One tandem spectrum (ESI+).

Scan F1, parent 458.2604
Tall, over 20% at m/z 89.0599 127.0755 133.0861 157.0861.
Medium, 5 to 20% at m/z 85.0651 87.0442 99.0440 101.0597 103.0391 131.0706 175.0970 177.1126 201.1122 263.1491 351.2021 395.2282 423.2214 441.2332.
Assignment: Peaks explained: 157.0861 C8H13O3+, 127.0755 C7H11O2+, 89.0599 C4H9O2+. C19H40NO11+; most likely C19H36O11 as [M+NH4]+. No structure assigned. Elutes at 5.3 min.

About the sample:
Source given for the study: environmental samples
MS platform: Q Exactive
Preparation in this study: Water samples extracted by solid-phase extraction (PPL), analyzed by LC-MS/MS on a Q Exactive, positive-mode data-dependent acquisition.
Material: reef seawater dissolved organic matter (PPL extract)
Extract: solid-phase extraction (PPL)
Setting: coral reef, Moorea
Title: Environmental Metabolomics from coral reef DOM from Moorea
